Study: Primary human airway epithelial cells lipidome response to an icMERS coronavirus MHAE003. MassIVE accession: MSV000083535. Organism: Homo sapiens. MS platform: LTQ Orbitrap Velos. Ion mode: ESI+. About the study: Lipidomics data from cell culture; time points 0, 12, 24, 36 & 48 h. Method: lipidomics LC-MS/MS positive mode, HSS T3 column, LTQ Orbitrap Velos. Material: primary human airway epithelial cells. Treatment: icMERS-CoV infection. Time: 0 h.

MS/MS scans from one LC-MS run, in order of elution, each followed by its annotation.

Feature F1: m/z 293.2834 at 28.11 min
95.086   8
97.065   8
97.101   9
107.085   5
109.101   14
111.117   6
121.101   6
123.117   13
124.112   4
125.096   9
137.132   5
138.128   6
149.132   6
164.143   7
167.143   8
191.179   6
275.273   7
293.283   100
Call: The ion is C20H37O+.
Peak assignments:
95.086 = C7H11+
97.065 = C6H9O+
97.101 = C7H13+
107.085 = C8H11+
109.101 = C8H13+
111.117 = C8H15+
121.101 = C9H13+
123.117 = C9H15+
125.096 = C8H13O+
137.132 = C10H17+
149.132 = C11H17+
167.143 = C11H19O+
191.179 = C14H23+
275.273 = C20H35+ loss of H2O
293.283 = precursor

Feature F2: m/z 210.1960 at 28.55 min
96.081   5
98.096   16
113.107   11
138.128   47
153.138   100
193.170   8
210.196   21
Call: C12H24N3+; most likely C12H23N3 as [M+H]+. No structure assigned.
Peak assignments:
96.081 = C6H10N+
98.096 = C6H12N+
113.107 = C6H13N2+ loss of C6H11N
138.128 = C9H16N+ loss of C3H8N2
153.138 = C9H17N2+ loss of C3H7N
193.170 = C12H21N2+ loss of NH3
210.196 = precursor

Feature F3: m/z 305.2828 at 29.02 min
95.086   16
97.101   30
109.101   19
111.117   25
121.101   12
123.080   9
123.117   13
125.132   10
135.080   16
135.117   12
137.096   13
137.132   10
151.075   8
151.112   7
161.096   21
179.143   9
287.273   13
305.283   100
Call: The ion is C21H37O+.
Peak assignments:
95.086 = C7H11+
97.101 = C7H13+
109.101 = C8H13+
111.117 = C8H15+
121.101 = C9H13+
123.080 = C8H11O+
123.117 = C9H15+
125.132 = C9H17+
135.080 = C9H11O+
135.117 = C10H15+
137.096 = C9H13O+
137.132 = C10H17+
151.112 = C10H15O+
179.143 = C12H19O+
287.273 = C21H35+ loss of H2O
305.283 = precursor

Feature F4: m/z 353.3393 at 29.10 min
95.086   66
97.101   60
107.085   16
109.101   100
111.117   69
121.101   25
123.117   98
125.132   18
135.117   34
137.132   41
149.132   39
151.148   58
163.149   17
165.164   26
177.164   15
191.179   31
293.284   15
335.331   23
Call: C23H45O2+; most likely C23H44O2 as [M+H]+. No structure assigned.
Peak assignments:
95.086 = C7H11+
97.101 = C7H13+
107.085 = C8H11+
109.101 = C8H13+
111.117 = C8H15+
121.101 = C9H13+
123.117 = C9H15+
125.132 = C9H17+
135.117 = C10H15+
137.132 = C10H17+
149.132 = C11H17+
151.148 = C11H19+
163.149 = C12H19+
165.164 = C12H21+
177.164 = C13H21+
191.179 = C14H23+
293.284 = C20H37O+ loss of C3H8O
335.331 = C23H43O+ loss of H2O

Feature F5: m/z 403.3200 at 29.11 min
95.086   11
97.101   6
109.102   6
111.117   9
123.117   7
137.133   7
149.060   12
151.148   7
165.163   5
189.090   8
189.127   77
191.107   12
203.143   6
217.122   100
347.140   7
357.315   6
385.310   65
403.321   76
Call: Tentative composition C26H43O3+.
Peak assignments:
95.086 = C7H11+
97.101 = C7H13+
109.102 = C8H13+
111.117 = C8H15+
123.117 = C9H15+
137.133 = C10H17+
149.060 = C9H9O2+
151.148 = C11H19+
165.163 = C12H21+
189.090 = C12H13O2+
189.127 = C13H17O+
191.107 = C12H15O2+
203.143 = C14H19O+
217.122 = C14H17O2+
357.315 = C25H41O+ loss of CH2O2
385.310 = C26H41O2+ loss of H2O
403.321 = precursor

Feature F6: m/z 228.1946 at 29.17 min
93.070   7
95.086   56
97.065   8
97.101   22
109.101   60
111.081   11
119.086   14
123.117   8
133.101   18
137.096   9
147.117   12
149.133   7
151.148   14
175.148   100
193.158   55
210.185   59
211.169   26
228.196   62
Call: The ion is C13H26NO2+. Likely class: Fatty Acyls.
Peak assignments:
93.070 = C7H9+
95.086 = C7H11+
97.065 = C6H9O+
97.101 = C7H13+
109.101 = C8H13+
111.081 = C7H11O+
119.086 = C9H11+
123.117 = C9H15+
133.101 = C10H13+ loss of C3H13NO2
147.117 = C11H15+ loss of C2H11NO2
149.133 = C11H17+ loss of C2H9NO2
151.148 = C11H19+ loss of C2H7NO2
175.148 = C13H19+ loss of 2 H2O + NH3
193.158 = C13H21O+ loss of H2O + NH3
210.185 = C13H24NO+ loss of H2O
211.169 = C13H23O2+ loss of NH3
228.196 = precursor

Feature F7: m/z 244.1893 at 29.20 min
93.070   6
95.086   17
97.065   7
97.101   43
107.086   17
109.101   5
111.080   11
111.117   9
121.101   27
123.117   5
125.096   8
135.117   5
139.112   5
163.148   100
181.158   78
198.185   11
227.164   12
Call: The ion is C13H26NO3+.
Peak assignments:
93.070 = C7H9+
95.086 = C7H11+
97.065 = C6H9O+
97.101 = C7H13+
107.086 = C8H11+
109.101 = C8H13+
111.080 = C7H11O+
111.117 = C8H15+
121.101 = C9H13+
123.117 = C9H15+
125.096 = C8H13O+
135.117 = C10H15+
139.112 = C9H15O+
163.148 = C12H19+ loss of CH7NO3
181.158 = C12H21O+ loss of CH5NO2
198.185 = C12H24NO+ loss of CH2O2
227.164 = C13H23O3+ loss of NH3

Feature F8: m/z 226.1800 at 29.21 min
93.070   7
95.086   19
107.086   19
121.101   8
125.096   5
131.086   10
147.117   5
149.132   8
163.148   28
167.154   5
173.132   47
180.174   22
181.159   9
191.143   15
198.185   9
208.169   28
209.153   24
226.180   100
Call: The ion is C13H24NO2+.
Peak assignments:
93.070 = C7H9+
95.086 = C7H11+
107.086 = C8H11+
121.101 = C9H13+
125.096 = C8H13O+
131.086 = C10H11+ loss of C3H13NO2
147.117 = C11H15+ loss of C2H9NO2
149.132 = C11H17+ loss of C2H7NO2
163.148 = C12H19+ loss of CH5NO2
173.132 = C13H17+ loss of 2 H2O + NH3
180.174 = C12H22N+ loss of CH2O2
181.159 = C12H21O+ loss of CH3NO
191.143 = C13H19O+ loss of H2O + NH3
198.185 = C12H24NO+ loss of CO
208.169 = C13H22NO+ loss of H2O
209.153 = C13H21O2+ loss of NH3
226.180 = precursor

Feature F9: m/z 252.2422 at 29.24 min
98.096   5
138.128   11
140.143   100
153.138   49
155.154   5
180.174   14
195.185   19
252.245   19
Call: C15H30N3+; most likely C15H29N3 as [M+H]+. No structure assigned.
Peak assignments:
98.096 = C6H12N+
138.128 = C9H16N+
140.143 = C9H18N+
153.138 = C9H17N2+ loss of C6H13N
155.154 = C9H19N2+ loss of C6H11N
180.174 = C12H22N+ loss of C3H8N2
195.185 = C12H23N2+ loss of C3H7N
252.245 = precursor

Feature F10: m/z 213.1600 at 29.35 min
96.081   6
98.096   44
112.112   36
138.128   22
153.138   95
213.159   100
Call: C11H21N2O2+; most likely C11H20N2O2 as [M+H]+. No structure assigned.
Peak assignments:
96.081 = C6H10N+
98.096 = C6H12N+
112.112 = C7H14N+
138.128 = C9H16N+ loss of C2H5NO2
153.138 = C9H17N2+ loss of C2H4O2
213.159 = precursor

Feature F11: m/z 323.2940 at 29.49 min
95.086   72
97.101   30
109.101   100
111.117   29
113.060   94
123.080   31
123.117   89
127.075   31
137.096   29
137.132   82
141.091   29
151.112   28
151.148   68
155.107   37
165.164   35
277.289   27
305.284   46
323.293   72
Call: C21H39O2+; most likely C21H38O2 as [M+H]+. No structure assigned.
Candidates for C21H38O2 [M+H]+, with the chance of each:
0.16 3-Hexadecyl-5-methylfuran-2(5H)-one, CCCCCCCCCCCCCCCCC1=CC(C)OC1=O
0.84 other
Peak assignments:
95.086 = C7H11+
97.101 = C7H13+
109.101 = C8H13+
111.117 = C8H15+
113.060 = C6H9O2+
123.080 = C8H11O+
123.117 = C9H15+
127.075 = C7H11O2+
137.096 = C9H13O+
137.132 = C10H17+
141.091 = C8H13O2+
151.112 = C10H15O+
151.148 = C11H19+
155.107 = C9H15O2+
165.164 = C12H21+
277.289 = C20H37+ loss of CH2O2
305.284 = C21H37O+ loss of H2O
323.293 = precursor

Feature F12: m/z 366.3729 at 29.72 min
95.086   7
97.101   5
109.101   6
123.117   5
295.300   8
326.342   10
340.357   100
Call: The ion is C24H48NO+.
Peak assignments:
95.086 = C7H11+
97.101 = C7H13+
109.101 = C8H13+
123.117 = C9H15+
295.300 = C20H39O+ loss of C4H9N
326.342 = C21H44NO+ loss of C3H4
340.357 = C22H46NO+ loss of C2H2

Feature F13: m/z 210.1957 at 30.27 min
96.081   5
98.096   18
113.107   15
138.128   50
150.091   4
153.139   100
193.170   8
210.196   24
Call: C12H24N3+; most likely C12H23N3 as [M+H]+. No structure assigned.
Peak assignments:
96.081 = C6H10N+
98.096 = C6H12N+
113.107 = C6H13N2+ loss of C6H11N
138.128 = C9H16N+ loss of C3H8N2
153.139 = C9H17N2+ loss of C3H7N
193.170 = C12H21N2+ loss of NH3
210.196 = precursor

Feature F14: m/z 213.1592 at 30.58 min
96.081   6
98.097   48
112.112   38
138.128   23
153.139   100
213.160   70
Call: The ion is C11H21N2O2+.
Peak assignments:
96.081 = C6H10N+
98.097 = C6H12N+
112.112 = C7H14N+
138.128 = C9H16N+ loss of C2H5NO2
153.139 = C9H17N2+ loss of C2H4O2
213.160 = precursor

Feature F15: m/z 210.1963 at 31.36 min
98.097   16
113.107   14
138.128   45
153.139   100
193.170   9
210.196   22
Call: The ion is C12H24N3+.
Peak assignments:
98.097 = C6H12N+
113.107 = C6H13N2+ loss of C6H11N
138.128 = C9H16N+ loss of C3H8N2
153.139 = C9H17N2+ loss of C3H7N
193.170 = C12H21N2+ loss of NH3
210.196 = precursor

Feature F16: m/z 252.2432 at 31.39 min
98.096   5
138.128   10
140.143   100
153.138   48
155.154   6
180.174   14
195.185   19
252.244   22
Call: C15H30N3+; most likely C15H29N3 as [M+H]+. No structure assigned.
Peak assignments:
98.096 = C6H12N+
138.128 = C9H16N+
140.143 = C9H18N+
153.138 = C9H17N2+ loss of C6H13N
155.154 = C9H19N2+ loss of C6H11N
180.174 = C12H22N+ loss of C3H8N2
195.185 = C12H23N2+ loss of C3H7N
252.244 = precursor

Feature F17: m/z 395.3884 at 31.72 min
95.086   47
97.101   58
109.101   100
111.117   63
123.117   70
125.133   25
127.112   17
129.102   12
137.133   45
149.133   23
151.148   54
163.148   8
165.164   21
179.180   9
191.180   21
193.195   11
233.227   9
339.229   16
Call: Formula C26H50O2 ([M+H]+), rings plus double bonds: 2. No structure assigned.
Peak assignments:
95.086 = C7H11+
97.101 = C7H13+
109.101 = C8H13+
111.117 = C8H15+
123.117 = C9H15+
125.133 = C9H17+
127.112 = C8H15O+
137.133 = C10H17+
149.133 = C11H17+
151.148 = C11H19+
163.148 = C12H19+
165.164 = C12H21+
179.180 = C13H23+
191.180 = C14H23+
193.195 = C14H25+

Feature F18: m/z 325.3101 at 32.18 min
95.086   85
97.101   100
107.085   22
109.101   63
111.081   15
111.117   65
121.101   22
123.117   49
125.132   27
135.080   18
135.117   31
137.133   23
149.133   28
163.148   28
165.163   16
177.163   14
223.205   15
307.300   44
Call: C21H41O2+; most likely C21H40O2 as [M+H]+. No structure assigned.
Peak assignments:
95.086 = C7H11+
97.101 = C7H13+
107.085 = C8H11+
109.101 = C8H13+
111.081 = C7H11O+
111.117 = C8H15+
121.101 = C9H13+
123.117 = C9H15+
125.132 = C9H17+
135.117 = C10H15+
137.133 = C10H17+
149.133 = C11H17+
163.148 = C12H19+
165.163 = C12H21+
177.163 = C13H21+
223.205 = C15H27O+
307.300 = C21H39O+ loss of H2O

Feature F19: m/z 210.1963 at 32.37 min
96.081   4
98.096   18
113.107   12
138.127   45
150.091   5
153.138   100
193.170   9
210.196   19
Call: C12H24N3+; most likely C12H23N3 as [M+H]+. No structure assigned.
Peak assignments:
96.081 = C6H10N+
98.096 = C6H12N+
113.107 = C6H13N2+ loss of C6H11N
138.127 = C9H16N+ loss of C3H8N2
153.138 = C9H17N2+ loss of C3H7N
193.170 = C12H21N2+ loss of NH3
210.196 = precursor

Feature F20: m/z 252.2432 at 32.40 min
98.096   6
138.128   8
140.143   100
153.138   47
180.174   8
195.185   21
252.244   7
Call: C15H30N3+; most likely C15H29N3 as [M+H]+. No structure assigned.
Peak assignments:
98.096 = C6H12N+
138.128 = C9H16N+
140.143 = C9H18N+
153.138 = C9H17N2+ loss of C6H13N
180.174 = C12H22N+ loss of C3H8N2
195.185 = C12H23N2+ loss of C3H7N
252.244 = precursor

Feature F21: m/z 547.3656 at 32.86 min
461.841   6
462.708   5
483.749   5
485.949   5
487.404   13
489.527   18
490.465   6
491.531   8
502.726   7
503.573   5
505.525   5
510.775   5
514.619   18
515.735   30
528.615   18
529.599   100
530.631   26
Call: Unknown.

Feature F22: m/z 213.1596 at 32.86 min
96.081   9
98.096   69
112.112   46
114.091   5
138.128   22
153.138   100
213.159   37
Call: C11H21N2O2+; most likely C11H20N2O2 as [M+H]+. No structure assigned.
Peak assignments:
96.081 = C6H10N+
98.096 = C6H12N+
112.112 = C7H14N+
114.091 = C6H12NO+ loss of C5H9NO
138.128 = C9H16N+ loss of C2H5NO2
153.138 = C9H17N2+ loss of C2H4O2
213.159 = precursor

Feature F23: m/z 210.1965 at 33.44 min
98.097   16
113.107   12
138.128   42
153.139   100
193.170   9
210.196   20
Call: C12H24N3+; most likely C12H23N3 as [M+H]+. No structure assigned.
Peak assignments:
98.097 = C6H12N+
113.107 = C6H13N2+ loss of C6H11N
138.128 = C9H16N+ loss of C3H8N2
153.139 = C9H17N2+ loss of C3H7N
193.170 = C12H21N2+ loss of NH3
210.196 = precursor

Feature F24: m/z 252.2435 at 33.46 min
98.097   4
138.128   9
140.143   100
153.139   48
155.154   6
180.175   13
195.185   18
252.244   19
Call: C15H30N3+; most likely C15H29N3 as [M+H]+. No structure assigned.
Peak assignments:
98.097 = C6H12N+
138.128 = C9H16N+
140.143 = C9H18N+
153.139 = C9H17N2+ loss of C6H13N
155.154 = C9H19N2+ loss of C6H11N
180.175 = C12H22N+ loss of C3H8N2
195.185 = C12H23N2+ loss of C3H7N
252.244 = precursor

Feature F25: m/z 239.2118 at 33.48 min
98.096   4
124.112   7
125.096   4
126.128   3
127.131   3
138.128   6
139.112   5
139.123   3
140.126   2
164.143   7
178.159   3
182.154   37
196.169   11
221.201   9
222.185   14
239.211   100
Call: C14H27N2O+; most likely C14H26N2O as [M+H]+. No structure assigned.
Peak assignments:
98.096 = C6H12N+
124.112 = C8H14N+
125.096 = C8H13O+
126.128 = C8H16N+
138.128 = C9H16N+
139.112 = C9H15O+
139.123 = C8H15N2+
164.143 = C11H18N+ loss of C3H9NO
178.159 = C12H20N+ loss of C2H7NO
182.154 = C11H20NO+ loss of C3H7N
196.169 = C12H22NO+ loss of C2H5N
221.201 = C14H25N2+ loss of H2O
222.185 = C14H24NO+ loss of NH3
239.211 = precursor

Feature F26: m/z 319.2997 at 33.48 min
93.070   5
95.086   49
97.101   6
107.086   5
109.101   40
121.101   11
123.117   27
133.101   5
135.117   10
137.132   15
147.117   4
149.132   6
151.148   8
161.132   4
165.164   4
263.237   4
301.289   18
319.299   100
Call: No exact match. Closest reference: FA 18:2 ([M+H-H2O]+ 263.2369), shifted by +56.0626 (+C4H8). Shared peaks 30, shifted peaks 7. That gives C22H39O+. Most simply C4H8 more (longer chain), position undetermined.
Peak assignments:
93.070 = C7H9+
95.086 = C7H11+
97.101 = C7H13+
107.086 = C8H11+
109.101 = C8H13+
121.101 = C9H13+
123.117 = C9H15+
133.101 = C10H13+
135.117 = C10H15+
137.132 = C10H17+
147.117 = C11H15+
149.132 = C11H17+
151.148 = C11H19+
161.132 = C12H17+
165.164 = C12H21+
263.237 = C18H31O+ loss of C4H8
301.289 = C22H37+ loss of H2O
319.299 = precursor

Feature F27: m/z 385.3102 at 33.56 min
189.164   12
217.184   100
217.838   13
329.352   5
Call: No confident match or formula.

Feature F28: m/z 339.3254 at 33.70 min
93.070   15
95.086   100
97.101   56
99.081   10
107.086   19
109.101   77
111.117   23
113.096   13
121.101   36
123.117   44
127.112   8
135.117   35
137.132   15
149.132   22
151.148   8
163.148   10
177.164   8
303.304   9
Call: The ion is C22H43O2+.
Peak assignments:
93.070 = C7H9+
95.086 = C7H11+
97.101 = C7H13+
99.081 = C6H11O+
107.086 = C8H11+
109.101 = C8H13+
111.117 = C8H15+
113.096 = C7H13O+
121.101 = C9H13+
123.117 = C9H15+
127.112 = C8H15O+
135.117 = C10H15+
137.132 = C10H17+
149.132 = C11H17+
151.148 = C11H19+
163.148 = C12H19+
177.164 = C13H21+
303.304 = C22H39+ loss of 2 H2O

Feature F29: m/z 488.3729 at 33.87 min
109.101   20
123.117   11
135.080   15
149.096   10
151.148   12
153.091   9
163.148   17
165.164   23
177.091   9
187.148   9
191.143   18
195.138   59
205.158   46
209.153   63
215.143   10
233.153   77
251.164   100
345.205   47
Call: The ion is C30H50NO4+.
Peak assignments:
109.101 = C8H13+
123.117 = C9H15+
135.080 = C9H11O+
149.096 = C10H13O+
151.148 = C11H19+
153.091 = C9H13O2+
163.148 = C12H19+
165.164 = C12H21+
177.091 = C11H13O2+
187.148 = C14H19+
191.143 = C13H19O+
195.138 = C12H19O2+
205.158 = C14H21O+
209.153 = C13H21O2+
215.143 = C15H19O+
233.153 = C15H21O2+
251.164 = C15H23O3+
345.205 = C21H29O4+
